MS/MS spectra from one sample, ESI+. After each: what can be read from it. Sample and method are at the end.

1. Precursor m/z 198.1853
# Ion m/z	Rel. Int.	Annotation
79.0545	0.02
81.0701	0.16	C6H9+
83.0858	0.03
88.0759	0.03	C4H10NO+
93.0700	0.14	C7H9+
95.0856	0.13	C7H11+
97.0650	0.04	C6H9O+
98.0965	0.04	C6H12N+
107.0857	0.19	C8H11+ (loss of C4H13NO)
109.1013	0.66	C8H13+ (loss of C4H11NO)
110.0968	0.01
124.0753	0.01
124.1124	0.03	C8H14N+ (loss of C4H10O)
135.1169	0.21	C10H15+ (loss of C2H9NO)
137.1328	0.08	C10H17+ (loss of C2H7NO)
138.0912	0.02
138.1280	0.03
142.1226	0.02
152.1074	0.02
153.1276	0.04	C10H17O+ (loss of C2H7N)
180.1749	0.25	C12H22N+ (loss of H2O)
198.1854	1.00	C12H24NO+ (precursor)
Assignment: Ion C12H24NO+, likely [M+H]+ of C12H23NO; structure open. Retention 4.6 min.

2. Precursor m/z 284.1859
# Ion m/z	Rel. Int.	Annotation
79.0545	0.05	C6H7+
81.0701	1.00	C6H9+
84.0446	0.14	C4H6NO+
95.0856	0.30	C7H11+
102.0551	0.11	C4H8NO2+
130.0500	0.28
137.1326	0.13	C10H17+ (piece *CC=C(C)CCC=C(C)C)
148.0605	0.75	C5H10NO4+
284.1858	0.21	C15H26NO4+ (precursor)
Assignment: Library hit: N-geranyl-L-glutamic acid; C15H26NO4; [M]+; CC(C)=CCCC(C)=CC[NH2+]C(CCC(=O)O)C(=O)O. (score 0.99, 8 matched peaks). Retention 4.6 min.

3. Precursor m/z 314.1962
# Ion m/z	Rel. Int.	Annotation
79.0545	0.06	C6H7+
84.0446	0.11	C4H6NO+
85.0650	0.46	C5H9O+
91.0543	0.06	C7H7+
93.0700	0.79	C7H9+
99.0805	1.00	C6H11O+
102.0550	0.08	C4H8NO2+
107.0856	0.64	C8H11+
130.0500	0.20
135.1168	0.16	C10H15+
148.0605	0.59	C5H10NO4+
282.1702	0.12	C15H24NO4+ (loss of CH4O)
Assignment: Composition C16H28NO5+; not identified further. Retention 4.6 min.

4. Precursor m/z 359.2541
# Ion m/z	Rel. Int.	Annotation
85.0650	0.04	C5H9O+
91.0542	0.03
93.0700	0.84	C7H9+
99.0806	0.02
107.0857	0.16	C8H11+
130.0501	0.04
135.1169	0.98	C10H15+
142.0500	0.03
214.1075	0.03
264.1597	1.00	C15H22NO3+ (loss of C3H13NO2)
Assignment: Level 4: C18H34N2O5 | [M+H]+. Retention 4.6 min.

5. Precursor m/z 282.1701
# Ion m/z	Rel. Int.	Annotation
79.0545	0.04	C6H7+
84.0446	0.26	C4H6NO+
91.0543	0.05	C7H7+
93.0700	0.68	C7H9+
97.0649	0.03
107.0856	0.40	C8H11+
114.0551	0.39	C5H8NO2+
130.0500	0.14
135.1169	1.00	C10H15+
142.0500	0.42
148.0604	0.05	C5H10NO4+
153.1275	0.02
208.0968	0.02
264.1594	0.05	C15H22NO3+ (loss of H2O)
282.1701	0.12	C15H24NO4+ (precursor)
Assignment: Composition C15H24NO4+; not identified further. Retention 4.6 min.

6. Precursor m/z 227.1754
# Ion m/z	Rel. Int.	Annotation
83.0859	0.04	C6H11+
90.9768	0.20
100.1122	1.00	C6H14N+
109.1013	0.03
121.1012	0.02
123.0804	0.03
209.1654	0.31	C12H21N2O+ (loss of H2O)
227.1757	0.46	C12H23N2O2+ (precursor)
Assignment: Composition C12H23N2O2+; not identified further. Retention 4.7 min.

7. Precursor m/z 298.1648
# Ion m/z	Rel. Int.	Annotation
81.0700	0.05	C6H9+
84.0446	0.14	C4H6NO+
93.0700	0.03
105.0699	0.03
107.0856	0.04
109.0649	0.13	C7H9O+
109.1011	0.05	C8H13+
114.0551	0.23	C5H8NO2+
123.1170	0.03
130.0500	0.15
133.1013	0.16	C10H13+
142.0500	0.35
149.0962	0.02
151.1119	1.00	C10H15O+
178.0862	0.03
210.1127	0.23	C11H16NO3+ (loss of C4H8O2)
224.0923	0.03
262.1444	0.04	C15H20NO3+ (loss of 2 H2O)
280.1544	0.42	C15H22NO4+ (loss of H2O)
298.1656	0.05	C15H24NO5+ (precursor)
Assignment: Composition C15H24NO5+; not identified further. Retention 4.7 min.

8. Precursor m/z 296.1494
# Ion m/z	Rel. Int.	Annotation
80.9481	0.04
84.0446	0.05	C4H6NO+
93.0700	0.26	C7H9+
107.0857	0.11	C8H11+
114.0551	0.08	C5H8NO2+
130.0500	0.04
131.0856	0.14	C10H11+
132.0806	0.03
133.1006	0.02
135.1169	0.30	C10H15+
142.0499	0.08
147.1044	0.03
148.1120	0.03
149.0963	0.20	C10H13O+
167.1064	0.02
210.0766	0.06	C10H12NO4+ (loss of C5H10O)
232.1322	0.02
260.1287	0.04
264.1590	0.03
278.1391	1.00	C15H20NO4+ (loss of H2O)
296.1492	0.15	C15H22NO5+ (precursor)
Assignment: Composition C15H22NO5+; not identified further. Retention 4.7 min.

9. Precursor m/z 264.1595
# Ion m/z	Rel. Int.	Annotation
80.9477	0.02
84.0445	0.08	C4H6NO+
91.0544	0.04	C7H7+
93.0700	0.75	C7H9+
105.0692	0.02
107.0857	0.31	C8H11+
114.0549	0.11	C5H8NO2+
119.0853	0.03
130.0498	0.06
135.1169	1.00	C10H15+
142.0503	0.10
165.0908	0.02
264.1598	0.20	C15H22NO3+ (precursor)
Assignment: Ion C15H22NO3+, likely [M+H]+ of C15H21NO3; structure open. Retention 4.7 min.
Chance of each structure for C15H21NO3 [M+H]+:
  0.19 CC1=C(CN2C(=O)CCC2C(=O)O)C(C)(C)CC=C1 (in silico)
  0.81 other

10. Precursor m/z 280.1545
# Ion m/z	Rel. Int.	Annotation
80.9480	0.02
81.0701	0.09	C6H9+
83.0494	0.09	C5H7O+
84.0446	0.31	C4H6NO+
91.0543	0.04	C7H7+
93.0700	0.29	C7H9+
94.0653	0.03
95.0493	0.08	C6H7O+
95.0856	0.03
105.0702	0.09	C8H9+
107.0492	0.02
107.0857	0.07	C8H11+
109.0650	0.91	C7H9O+
109.1014	0.07	C8H13+
114.0551	0.45	C5H8NO2+
123.0806	0.04
123.1170	0.18	C9H15+
130.0501	0.38
133.1013	0.70	C10H13+
142.0501	0.47
149.0231	0.03
150.0267	0.05
150.0916	0.15	C9H12NO+
151.1119	0.99	C10H15O+
152.0708	0.09	C8H10NO2+
178.0865	1.00	C10H12NO2+
182.0811	0.03
198.0764	0.09	C9H12NO4+ (loss of C6H10)
198.1123	0.02
222.1129	0.02
224.0921	0.84	C11H14NO4+ (loss of C4H8)
234.1490	0.07	C14H20NO2+ (loss of CH2O2)
262.1447	0.07	C15H20NO3+ (loss of H2O)
280.1543	0.23	C15H22NO4+ (precursor)
Assignment: Composition C15H22NO4+; not identified further. Retention 4.7 min.

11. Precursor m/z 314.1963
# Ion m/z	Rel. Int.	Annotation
79.0545	0.03
81.0700	0.04	C6H9+
83.0857	0.05	C6H11+
84.0446	0.10	C4H6NO+
85.0649	0.04
91.0542	0.06	C7H7+
93.0700	1.00	C7H9+
95.0856	0.02
99.0806	0.07	C6H11O+
107.0857	0.36	C8H11+
109.0649	0.05	C7H9O+
109.1015	0.03
114.0550	0.14	C5H8NO2+
121.1014	0.03
130.0503	0.13
135.1170	0.86	C10H15+
142.0500	0.23
148.0607	0.10	C5H10NO4+
149.1326	0.15	C11H17+
153.1276	0.09	C10H17O+
224.0918	0.15
264.1597	0.10	C15H22NO3+ (loss of CH6O2)
282.1708	0.09	C15H24NO4+ (loss of CH4O)
314.1968	0.04	C16H28NO5+ (precursor)
Assignment: Ion C16H28NO5+, likely [M+H]+ of C16H27NO5; structure open. Likely class: Carboxylic acids and derivatives. Retention 4.7 min.

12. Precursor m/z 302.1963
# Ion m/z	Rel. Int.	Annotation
81.0701	0.61	C6H9+
84.0446	0.32	C4H6NO+
95.0856	0.16	C7H11+
114.0551	0.55	C5H8NO2+
130.0500	0.37
137.1326	0.50	C10H17+
142.0500	1.00
156.0656	0.03
160.0606	0.02
184.0970	0.04
198.1125	0.07	C10H16NO3+
210.1126	0.03
238.1803	0.03
266.1753	0.46	C15H24NO3+ (loss of 2 H2O)
284.1859	0.56	C15H26NO4+ (loss of H2O)
302.1966	0.03	C15H28NO5+ (precursor)
Assignment: Ion C15H28NO5+, likely [M+H]+ of C15H27NO5; structure open. Retention 4.7 min.
Chance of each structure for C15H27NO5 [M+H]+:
  0.11 CC(C)=CCCC(C)(O)CCNC(CCC(=O)O)C(=O)O (in silico)
  0.89 other

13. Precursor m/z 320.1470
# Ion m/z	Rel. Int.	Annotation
80.9482	0.05
97.0650	0.05	C6H9O+
97.8621	0.03
114.0580	0.04
123.0806	0.04	C8H11O+
164.0322	0.06	C6H7NNaO3+
238.0693	0.41	C9H13NNaO5+ (loss of C6H10)
242.0778	0.04
300.8497	0.04
302.1364	0.27	C15H21NNaO4+ (loss of H2O)
320.1477	1.00	C15H23NNaO5+ (precursor)
Assignment: Composition C15H23NNaO5+; not identified further. Retention 4.7 min.

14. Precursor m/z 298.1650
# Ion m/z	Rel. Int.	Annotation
81.0702	0.21	C6H9+
83.0492	0.12	C5H7O+
84.0446	0.54	C4H6NO+
87.0443	0.04	C4H7O2+
91.0544	0.05	C7H7+
93.0701	0.20	C7H9+
95.0491	0.05	C6H7O+
95.0857	0.06	C7H11+
105.0701	0.06	C8H9+
107.0856	0.06	C8H11+
109.0650	0.36	C7H9O+
109.1014	0.08	C8H13+
114.0551	0.43	C5H8NO2+
123.1168	0.10	C9H15+
130.0500	1.00
133.1013	0.33	C10H13+
137.1327	0.11	C10H17+
142.0501	0.89
149.0964	0.04	C10H13O+
151.1120	0.53	C10H15O+
152.0708	0.11	C8H10NO2+
156.0649	0.04	C7H10NO3+
169.1232	0.07	C10H17O2+
178.0868	0.30	C10H12NO2+
182.0811	0.04	C9H12NO3+
198.0764	0.23	C9H12NO4+
198.1117	0.05
210.1134	0.05	C11H16NO3+ (loss of C4H8O2)
216.0872	0.16	C9H14NO5+ (loss of C6H10)
224.0923	0.33	C11H14NO4+ (loss of C4H10O)
262.1442	0.06	C15H20NO3+ (loss of 2 H2O)
263.1277	0.06	C15H19O4+ (loss of H2O + NH3)
266.1749	0.23
280.1545	0.10	C15H22NO4+ (loss of H2O)
281.1398	0.04	C15H21O5+ (loss of NH3)
298.1689	0.09	C15H24NO5+ (precursor)
Assignment: Composition C15H24NO5+; not identified further. Likely class: Carboxylic acids and derivatives. Retention 4.8 min.

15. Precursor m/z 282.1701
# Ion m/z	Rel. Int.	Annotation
79.0545	0.03
81.0701	0.10	C6H9+
84.0446	0.39	C4H6NO+
93.0700	0.40	C7H9+
95.0854	0.03
107.0857	0.21	C8H11+
109.1015	0.05	C8H13+
114.0551	0.76	C5H8NO2+
123.1169	0.05	C9H15+
130.0500	0.18
135.1169	0.93	C10H15+
141.1275	0.09	C9H17O+
142.0500	1.00
153.1275	0.86	C10H17O+
264.1596	0.08	C15H22NO3+ (loss of H2O)
282.1703	0.85	C15H24NO4+ (precursor)
Assignment: Composition C15H24NO4+; not identified further. Retention 4.8 min.

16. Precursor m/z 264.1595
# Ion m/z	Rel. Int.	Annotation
84.0446	0.10	C4H6NO+
93.0700	0.17	C7H9+
107.0856	0.15	C8H11+
114.0552	0.15	C5H8NO2+
130.0500	0.13
135.1169	1.00	C10H15+
142.0501	0.20
264.1597	0.34	C15H22NO3+ (precursor)
Assignment: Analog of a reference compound (CC1=C(CN2CCCC2C(=O)O)C(C)(C)CC=C1); mass difference +13.9793, +O -H2. So [M+H]+ of C15H21NO3. Probably CH2 oxidized to a carbonyl; the site is not known. Treat the relationship as a lead only. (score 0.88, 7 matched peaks). Retention 4.8 min.

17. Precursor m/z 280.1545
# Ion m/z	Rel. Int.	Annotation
79.0541	0.02
80.9481	0.02
81.0701	0.11	C6H9+
83.0493	0.07	C5H7O+
84.0445	0.21	C4H6NO+
91.0545	0.04
93.0700	0.15	C7H9+
95.0490	0.06	C6H7O+
96.0447	0.02
101.0601	0.03
105.0699	0.05	C8H9+
107.0856	0.05	C8H11+
109.0649	0.52	C7H9O+
109.1011	0.07	C8H13+
114.0551	0.33	C5H8NO2+
123.0805	0.04	C8H11O+
123.1172	0.10	C9H15+
130.0502	0.21
133.1014	0.38	C10H13+
135.1170	0.02
139.1114	0.02
142.0500	0.34
149.0236	0.06	C8H5O3+
150.0267	0.05
150.0911	0.05	C9H12NO+
151.1119	1.00	C10H15O+
152.0704	0.07	C8H10NO2+
178.0864	0.43	C10H12NO2+
198.0758	0.05	C9H12NO4+ (loss of C6H10)
206.0813	0.23	C11H12NO3+ (loss of C4H10O)
210.1123	0.07	C11H16NO3+ (loss of C4H6O)
224.0919	0.33	C11H14NO4+ (loss of C4H8)
234.1492	0.03
245.1171	0.03
262.1444	0.08	C15H20NO3+ (loss of H2O)
280.1547	0.53	C15H22NO4+ (precursor)
Assignment: Composition C15H22NO4+; not identified further. Retention 4.8 min.

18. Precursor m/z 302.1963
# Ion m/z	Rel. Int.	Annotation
79.0545	0.02
81.0701	0.59	C6H9+
84.0446	0.32	C4H6NO+
95.0856	0.17	C7H11+
114.0550	0.54	C5H8NO2+
130.0500	0.39
137.1326	0.50	C10H17+
142.0500	1.00
156.0656	0.05	C7H10NO3+
172.0604	0.02
184.0970	0.04
198.1125	0.07	C10H16NO3+
210.1125	0.04
238.1800	0.03
266.1753	0.41	C15H24NO3+ (loss of 2 H2O)
284.1858	0.68	C15H26NO4+ (loss of H2O)
302.1964	0.04	C15H28NO5+ (precursor)
Assignment: Ion C15H28NO5+, likely [M+H]+ of C15H27NO5; structure open. Retention 4.8 min.
Chance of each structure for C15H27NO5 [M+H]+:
  0.11 CC(C)=CCCC(C)(O)CCNC(CCC(=O)O)C(=O)O (in silico)
  0.89 other

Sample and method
Mass spectrometer: Q Exactive
Sample metadata: run type: standard; material: L-NGG; method: Q Exactive LC-MS
Study: 220420 PlumesBlooms EnvMetabOrbi
